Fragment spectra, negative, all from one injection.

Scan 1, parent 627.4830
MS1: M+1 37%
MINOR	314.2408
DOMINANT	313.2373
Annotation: Ion formula C36H67O8-; adduct and structure open. Class: Fatty Acyls. Confidence 0.96. RT 5.1 min. Collision energy 30.
Assigned peaks: m/z 313.2373 C18H33O4-

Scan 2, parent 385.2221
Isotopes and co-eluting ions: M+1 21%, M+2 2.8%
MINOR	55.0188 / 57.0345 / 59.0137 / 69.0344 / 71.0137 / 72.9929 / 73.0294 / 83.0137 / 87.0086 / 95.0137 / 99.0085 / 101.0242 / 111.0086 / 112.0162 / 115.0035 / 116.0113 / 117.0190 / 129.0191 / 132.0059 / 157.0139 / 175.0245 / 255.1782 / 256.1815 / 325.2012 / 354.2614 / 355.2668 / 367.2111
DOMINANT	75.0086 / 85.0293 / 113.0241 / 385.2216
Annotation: Ion formula C20H33O7-; adduct and structure open. Confidence 1.00. RT 5.1 min. Collision energy 30.
Assigned peaks: m/z 57.0345 C3H5O-; m/z 59.0137 C2H3O2-; m/z 71.0137 C3H3O2-; m/z 75.0086 C2H3O3-; m/z 83.0137 C4H3O2-; m/z 85.0293 C4H5O2-; m/z 95.0137 C5H3O2-; m/z 99.0085 C4H3O3-; m/z 113.0241 C5H5O3-; m/z 129.0191 C5H5O4-; m/z 157.0139 C6H5O5-; m/z 325.2012 C18H29O5-; m/z 367.2111 C20H31O6-; m/z 385.2216 C20H33O7- (precursor)

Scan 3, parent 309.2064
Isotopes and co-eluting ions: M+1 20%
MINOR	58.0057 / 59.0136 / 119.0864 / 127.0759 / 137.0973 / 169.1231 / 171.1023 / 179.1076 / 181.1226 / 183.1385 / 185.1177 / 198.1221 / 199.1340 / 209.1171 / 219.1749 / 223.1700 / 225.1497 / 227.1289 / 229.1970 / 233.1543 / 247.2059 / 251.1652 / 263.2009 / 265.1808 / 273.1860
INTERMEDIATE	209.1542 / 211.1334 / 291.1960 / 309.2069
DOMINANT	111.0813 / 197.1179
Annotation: Ion formula C18H29O4-; adduct and structure open. Confidence 1.00. RT 5.1 min. Collision energy 30.
Assigned peaks: m/z 111.0813 C7H11O-; m/z 171.1023 C9H15O3-; m/z 197.1179 C11H17O3-; m/z 209.1542 C13H21O2-; m/z 211.1334 C12H19O3-; m/z 251.1652 C15H23O3-; m/z 263.2009 C17H27O2-; m/z 291.1960 C18H27O3-; m/z 309.2069 C18H29O4- (precursor)

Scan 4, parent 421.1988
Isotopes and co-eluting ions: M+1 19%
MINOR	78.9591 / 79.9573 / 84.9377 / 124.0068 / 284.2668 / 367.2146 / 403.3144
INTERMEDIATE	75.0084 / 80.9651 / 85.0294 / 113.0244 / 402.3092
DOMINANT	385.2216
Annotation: Ion C20H34ClO7-, likely [M+Cl]- of C20H34O7; structure open. This ion alone may not settle the call. Confidence 0.92. RT 5.1 min. Collision energy 30.
Assigned peaks: m/z 75.0084 C2H3O3-; m/z 78.9591 CClO2-; m/z 85.0294 C4H5O2-; m/z 113.0244 C5H5O3-; m/z 385.2216 C20H33O7-

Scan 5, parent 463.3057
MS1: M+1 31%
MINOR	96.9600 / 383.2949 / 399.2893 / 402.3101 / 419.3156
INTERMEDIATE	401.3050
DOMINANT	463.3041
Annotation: Ion C27H43O6-, likely [M-H]- of C27H44O6; structure open. Class: Steroids and steroid derivatives. Confidence 0.99. RT 5.2 min. Collision energy 30.
Assigned peaks: m/z 383.2949 C26H39O2-; m/z 399.2893 C26H39O3-; m/z 401.3050 C26H41O3-; m/z 419.3156 C26H43O4-; m/z 463.3041 C27H43O6- (precursor)
Chance of each structure for C27H44O6 [M-H]-: CC(=CCCC(C)C1CCC2C3C(O)C(O)C4CC(O)CCC4(C)C3CC(O)C12C)C(=O)O: 0.11; not listed: 0.89

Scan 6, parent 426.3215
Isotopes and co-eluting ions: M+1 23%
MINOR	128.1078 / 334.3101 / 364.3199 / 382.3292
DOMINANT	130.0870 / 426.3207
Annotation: Ion C24H44NO5-, likely [M-H]- of C24H45NO5; structure open. Class: Carboxylic acids and derivatives. Confidence 0.99. RT 5.2 min. Collision energy 30.
Assigned peaks: m/z 130.0870 C6H12NO2-; m/z 426.3207 C24H44NO5- (precursor)
Chance of each structure for C24H45NO5 [M-H]-: CC(C)CC(NC(=O)CCCCCCCC1OC1CCCCCCCCO)C(=O)O (in silico): 0.09; CCC(C)C(NC(=O)CCCCCCCC1OC1CCCCCCCCO)C(=O)O (in silico): 0.08; not listed: 0.83

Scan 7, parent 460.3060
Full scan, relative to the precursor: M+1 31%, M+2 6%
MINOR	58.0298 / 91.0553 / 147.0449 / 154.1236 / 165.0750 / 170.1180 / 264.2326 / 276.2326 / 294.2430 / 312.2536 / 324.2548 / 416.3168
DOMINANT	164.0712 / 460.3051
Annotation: Ion formula C27H42NO5-; adduct and structure open. Class: Carboxylic acids and derivatives. Confidence 1.00. RT 5.2 min. Collision energy 30.
Assigned peaks: m/z 147.0449 C9H7O2-; m/z 164.0712 C9H10NO2-; m/z 170.1180 C9H16NO2-; m/z 294.2430 C18H32NO2-; m/z 312.2536 C18H34NO3-; m/z 460.3051 C27H42NO5- (precursor)

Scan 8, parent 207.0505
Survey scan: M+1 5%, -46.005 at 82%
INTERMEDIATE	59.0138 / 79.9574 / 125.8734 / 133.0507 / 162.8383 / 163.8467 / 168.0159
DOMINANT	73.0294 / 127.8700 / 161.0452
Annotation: Ion formula C7H11O7-; adduct and structure open. Confidence 0.99. RT 5.2 min. Collision energy 30.
Assigned peaks: m/z 59.0138 C2H3O2-; m/z 73.0294 C3H5O2-; m/z 133.0507 C5H9O4-; m/z 161.0452 C6H9O5-

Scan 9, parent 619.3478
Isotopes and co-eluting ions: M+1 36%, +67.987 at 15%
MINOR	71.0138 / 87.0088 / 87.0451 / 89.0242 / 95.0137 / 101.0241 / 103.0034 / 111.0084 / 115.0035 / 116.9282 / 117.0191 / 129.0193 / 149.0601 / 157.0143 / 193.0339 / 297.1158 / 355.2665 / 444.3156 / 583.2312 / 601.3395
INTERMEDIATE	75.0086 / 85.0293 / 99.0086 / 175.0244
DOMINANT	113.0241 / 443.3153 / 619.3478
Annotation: Ion formula C34H51O10-; adduct and structure open. Confidence 0.96. RT 5.2 min. Collision energy 30.
Assigned peaks: m/z 71.0138 C3H3O2-; m/z 75.0086 C2H3O3-; m/z 85.0293 C4H5O2-; m/z 95.0137 C5H3O2-; m/z 99.0086 C4H3O3-; m/z 103.0034 C3H3O4-; m/z 113.0241 C5H5O3-; m/z 117.0191 C4H5O4-; m/z 129.0193 C5H5O4-; m/z 149.0601 C9H9O2-; m/z 157.0143 C6H5O5-; m/z 175.0244 C6H7O6-; m/z 443.3153 C28H43O4-; m/z 619.3478 C34H51O10- (precursor)

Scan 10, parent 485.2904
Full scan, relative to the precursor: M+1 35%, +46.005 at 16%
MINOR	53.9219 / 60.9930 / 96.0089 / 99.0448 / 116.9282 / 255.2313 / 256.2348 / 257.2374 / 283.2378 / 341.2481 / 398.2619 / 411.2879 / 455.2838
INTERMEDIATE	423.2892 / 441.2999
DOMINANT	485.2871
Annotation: Ion C29H41O6-, likely [M-H]- of C29H42O6; structure open. Confidence 0.96. RT 5.2 min. Collision energy 30.
Assigned peaks: m/z 60.9930 CHO3-; m/z 99.0448 C5H7O2-; m/z 341.2481 C23H33O2-; m/z 423.2892 C28H39O3-; m/z 441.2999 C28H41O4-; m/z 485.2871 C29H41O6- (precursor)

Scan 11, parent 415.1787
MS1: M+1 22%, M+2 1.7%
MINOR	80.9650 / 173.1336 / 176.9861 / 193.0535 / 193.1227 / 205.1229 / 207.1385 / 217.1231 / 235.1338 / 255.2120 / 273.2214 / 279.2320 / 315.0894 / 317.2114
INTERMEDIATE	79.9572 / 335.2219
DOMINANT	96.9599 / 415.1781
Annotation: Ion C20H31O7S-, likely [M-H]- of C20H32O7S; structure open. Confidence 0.98. RT 5.2 min. Collision energy 30.
Assigned peaks: m/z 96.9599 HO4S-; m/z 193.0535 C7H13O4S-; m/z 235.1338 C14H19O3-; m/z 315.0894 C14H19O6S-; m/z 317.2114 C20H29O3-; m/z 335.2219 C20H31O4-; m/z 415.1781 C20H31O7S- (precursor)

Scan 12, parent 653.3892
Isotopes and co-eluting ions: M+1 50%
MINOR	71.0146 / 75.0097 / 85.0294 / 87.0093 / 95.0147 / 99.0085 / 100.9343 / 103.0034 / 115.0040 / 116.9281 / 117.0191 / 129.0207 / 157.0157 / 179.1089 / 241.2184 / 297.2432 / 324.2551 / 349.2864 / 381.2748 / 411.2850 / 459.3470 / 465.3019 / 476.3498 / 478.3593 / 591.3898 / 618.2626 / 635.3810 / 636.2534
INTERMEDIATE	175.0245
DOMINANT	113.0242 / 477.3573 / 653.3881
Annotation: Ion C35H57O11-, likely [M-H]- of C35H58O11; structure open. Confidence 0.99. RT 5.2 min. Collision energy 30.
Assigned peaks: m/z 85.0294 C4H5O2-; m/z 103.0034 C3H3O4-; m/z 113.0242 C5H5O3-; m/z 175.0245 C6H7O6-; m/z 477.3573 C29H49O5-; m/z 653.3881 C35H57O11- (precursor)

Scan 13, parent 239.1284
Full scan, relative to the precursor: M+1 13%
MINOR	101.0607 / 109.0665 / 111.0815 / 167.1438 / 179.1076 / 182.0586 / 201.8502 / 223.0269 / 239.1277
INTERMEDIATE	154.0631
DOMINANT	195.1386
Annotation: Ion C13H19O4-, likely [M-H]- of C13H20O4; structure open. Confidence 0.99. RT 5.2 min. Collision energy 30.
Assigned peaks: m/z 154.0631 C8H10O3-•; m/z 167.1438 C11H19O-; m/z 195.1386 C12H19O2-; m/z 239.1277 C13H19O4- (precursor)
Chance of each structure for C13H20O4 [M-H]-: CC(C)CC(=O)C1=C(O)C(CC(C)C)OC1=O: 0.07; CC(C)(C)C(=O)C1(O)OC(=O)C=C1C(C)(C)C (in silico): 0.07; not listed: 0.86

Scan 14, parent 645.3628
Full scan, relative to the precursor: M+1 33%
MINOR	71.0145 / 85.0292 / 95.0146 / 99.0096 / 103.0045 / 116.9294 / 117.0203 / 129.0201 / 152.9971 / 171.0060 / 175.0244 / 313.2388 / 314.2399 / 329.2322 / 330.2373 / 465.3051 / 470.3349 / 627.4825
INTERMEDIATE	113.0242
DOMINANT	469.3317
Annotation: Ion C36H53O10-, likely [M-H]- of C36H54O10; structure open. Confidence 0.94. RT 5.3 min. Collision energy 30.
Assigned peaks: m/z 85.0292 C4H5O2-; m/z 113.0242 C5H5O3-; m/z 175.0244 C6H7O6-; m/z 469.3317 C30H45O4-

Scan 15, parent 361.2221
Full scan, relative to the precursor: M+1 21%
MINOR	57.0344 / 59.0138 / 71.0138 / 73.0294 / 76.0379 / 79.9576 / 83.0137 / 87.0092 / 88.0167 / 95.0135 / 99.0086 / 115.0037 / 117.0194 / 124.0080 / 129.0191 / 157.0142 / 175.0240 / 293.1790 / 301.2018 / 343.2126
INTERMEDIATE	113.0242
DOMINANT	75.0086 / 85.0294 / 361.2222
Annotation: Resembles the [M-H]- spectrum of Androsterone glucuronide (CC12CCC3C(CCC4CC(OC5OC(C(=O)O)C(O)C(O)C5O)CCC43C)C1CCC2=O, m/z 465.2494); the precursor differs by -C7H4O. Formula C18H34O7, [M-H]-. RT 5.3 min. Collision energy 30.
Assigned peaks: m/z 59.0138 C2H3O2-; m/z 71.0138 C3H3O2-; m/z 75.0086 C2H3O3-; m/z 85.0294 C4H5O2-; m/z 95.0135 C5H3O2-; m/z 113.0242 C5H5O3-; m/z 157.0142 C6H5O5-; m/z 175.0240 C6H7O6-; m/z 301.2018 C16H29O5-; m/z 343.2126 C18H31O6-; m/z 361.2222 C18H33O7- (precursor)

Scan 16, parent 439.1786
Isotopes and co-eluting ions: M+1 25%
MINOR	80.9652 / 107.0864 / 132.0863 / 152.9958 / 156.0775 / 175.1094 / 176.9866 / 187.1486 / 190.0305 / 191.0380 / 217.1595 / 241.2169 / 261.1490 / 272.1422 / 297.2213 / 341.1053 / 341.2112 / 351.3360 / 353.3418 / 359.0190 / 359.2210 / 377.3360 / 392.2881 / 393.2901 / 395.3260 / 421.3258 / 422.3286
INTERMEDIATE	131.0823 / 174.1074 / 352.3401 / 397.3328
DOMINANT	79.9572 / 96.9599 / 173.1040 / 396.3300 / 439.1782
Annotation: Ion C22H31O7S-, likely [M-H]- of C22H32O7S; structure open. Confidence 0.93. RT 5.3 min. Collision energy 30.
Assigned peaks: m/z 96.9599 HO4S-; m/z 191.0380 C7H11O4S-; m/z 261.1490 C16H21O3-; m/z 359.2210 C22H31O4-; m/z 439.1782 C22H31O7S- (precursor)

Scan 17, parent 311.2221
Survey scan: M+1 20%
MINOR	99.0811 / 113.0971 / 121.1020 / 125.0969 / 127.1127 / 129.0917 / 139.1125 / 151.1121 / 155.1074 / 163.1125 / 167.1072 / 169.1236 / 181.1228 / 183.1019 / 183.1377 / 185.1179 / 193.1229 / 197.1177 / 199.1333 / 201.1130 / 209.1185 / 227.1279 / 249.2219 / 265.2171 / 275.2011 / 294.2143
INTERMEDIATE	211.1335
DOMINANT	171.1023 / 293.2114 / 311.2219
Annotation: Ion formula C18H31O4-; adduct and structure open. Confidence 1.00. RT 5.3 min. Collision energy 30.
Assigned peaks: m/z 129.0917 C7H13O2-; m/z 139.1125 C9H15O-; m/z 171.1023 C9H15O3-; m/z 181.1228 C11H17O2-; m/z 183.1019 C10H15O3-; m/z 185.1179 C10H17O3-; m/z 193.1229 C12H17O2-; m/z 197.1177 C11H17O3-; m/z 199.1333 C11H19O3-; m/z 201.1130 C10H17O4-; m/z 211.1335 C12H19O3-; m/z 275.2011 C18H27O2-; m/z 293.2114 C18H29O3-; m/z 311.2219 C18H31O4- (precursor)

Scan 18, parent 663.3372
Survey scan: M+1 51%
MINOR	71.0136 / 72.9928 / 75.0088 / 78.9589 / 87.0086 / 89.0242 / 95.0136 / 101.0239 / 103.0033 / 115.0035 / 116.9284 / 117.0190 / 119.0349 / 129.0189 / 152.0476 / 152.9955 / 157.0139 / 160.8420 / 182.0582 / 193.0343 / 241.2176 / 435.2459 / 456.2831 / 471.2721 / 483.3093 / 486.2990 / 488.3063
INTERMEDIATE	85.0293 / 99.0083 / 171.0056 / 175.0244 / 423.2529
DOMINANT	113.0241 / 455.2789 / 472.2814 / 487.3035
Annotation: Ion formula C35H51O12-; adduct and structure open. Confidence 0.98. RT 5.3 min. Collision energy 30.
Assigned peaks: m/z 71.0136 C3H3O2-; m/z 75.0088 C2H3O3-; m/z 85.0293 C4H5O2-; m/z 87.0086 C3H3O3-; m/z 89.0242 C3H5O3-; m/z 95.0136 C5H3O2-; m/z 99.0083 C4H3O3-; m/z 103.0033 C3H3O4-; m/z 113.0241 C5H5O3-; m/z 115.0035 C4H3O4-; m/z 117.0190 C4H5O4-; m/z 119.0349 C4H7O4-; m/z 129.0189 C5H5O4-; m/z 175.0244 C6H7O6-; m/z 193.0343 C6H9O7-; m/z 241.2176 C15H29O2-; m/z 423.2529 C27H35O4-; m/z 455.2789 C28H39O5-; m/z 472.2814 C28H40O6-•; m/z 483.3093 C30H43O5-

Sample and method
Sample origin: Mus musculus
Acquired on: Thermo Orbitrap Exploris 120
Preparation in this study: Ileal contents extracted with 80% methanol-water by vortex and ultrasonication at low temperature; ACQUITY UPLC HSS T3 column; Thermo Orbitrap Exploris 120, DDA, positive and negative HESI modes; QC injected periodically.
Study design: Young mice were gavaged with sodium fluoride at low or high dose or with saline for 8 weeks to test how fluoride affects the intestinal barrier and gut microbiota. Ileal contents were profiled by untargeted metabolomics to link metabolite changes to barrier and cytoskeleton effects.
Sample: strain: C57BL/6J; material: ileal contents; time: 8 weeks; dose: 24 mg/kg; treatment: sodium fluoride (gavage); extract: 80% methanol-water
Title: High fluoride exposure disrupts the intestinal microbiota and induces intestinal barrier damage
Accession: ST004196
